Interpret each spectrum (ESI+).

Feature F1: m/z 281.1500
strong (>30%): 281.1501 [precursor]
medium (5-30%): 245.1289 [C14H17N2O2+ loss of 2 H2O] 263.1395 [C14H19N2O3+ loss of H2O]
weak (<5%): 126.0552 [C6H8NO2+ loss of C8H13NO2] 134.9724 138.0555 [C7H8NO2+ loss of C7H13NO2] 144.0655 [C6H10NO3+ loss of C8H11NO] 186.0768 [C8H12NO4+ loss of C6H9N] 204.0869 263.1046
Call: Tentative composition C14H21N2O4+. RT = 0.7 min

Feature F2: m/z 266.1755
strong (>30%): 266.1754 [precursor]
weak (<5%): 97.0286 [C5H5O2+ loss of C10H19NO] 111.0442 [C6H7O2+ loss of C9H17NO] 138.1281 [C9H16N+ loss of C6H8O3] 164.1438 [C11H18N+ loss of C4H6O3] 180.1390 [C11H18NO+ loss of C4H6O2] 194.1177 [C11H16NO2+ loss of C4H8O] 198.1127 [C10H16NO3+ loss of C5H8] 206.1175 [C12H16NO2+ loss of C3H8O] 220.1341 [C13H18NO2+ loss of C2H6O] 234.0956 248.0900 248.1295 248.1655 [C15H22NO2+ loss of H2O]
Call: Composition C15H24NO3+; not identified further. RT = 0.7 min

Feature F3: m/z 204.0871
strong (>30%): 126.0551 [C6H8NO2+ loss of C2H6O3] 138.0552 [C7H8NO2+ loss of CH6O3] 144.0658 [C6H10NO3+ loss of C2H4O2]
medium (5-30%): 84.0446 [C4H6NO+ loss of C4H8O4] 84.9599 85.0287 [C4H5O2+ loss of C4H9NO3] 96.0445 [C5H6NO+ loss of C3H8O4] 97.0285 [C5H5O2+ loss of C3H9NO3] 98.0602 [C5H8NO+ loss of C3H6O4] 127.0390 [C6H7O3+ loss of C2H7NO2] 130.0500 [C5H8NO3+ loss of C3H6O2] 142.0865 [C7H12NO2+ loss of CH2O3] 168.0658 [C8H10NO3+ loss of 2 H2O] 180.9844 186.0766 [C8H12NO4+ loss of H2O] 204.0861 [precursor]
weak (<5%): 83.0494 [C5H7O+ loss of C3H7NO4] 99.0440 [C5H7O2+ loss of C3H7NO3] 109.0283 [C6H5O2+ loss of C2H9NO3] 114.0550 [C5H8NO2+ loss of C3H6O3] 140.0710 [C7H10NO2+ loss of CH2O2 + H2O] 145.0499 [C6H9O4+ loss of C2H5NO]
Call: Composition C8H14NO5+; not identified further. Possibly formed in the source. RT = 0.7 min

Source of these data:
Source given for the study: environmental samples
MS platform: Q Exactive
Setting: coral reef, Moorea
Material: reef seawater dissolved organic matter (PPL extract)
Extract: solid-phase extraction (PPL)
Dataset: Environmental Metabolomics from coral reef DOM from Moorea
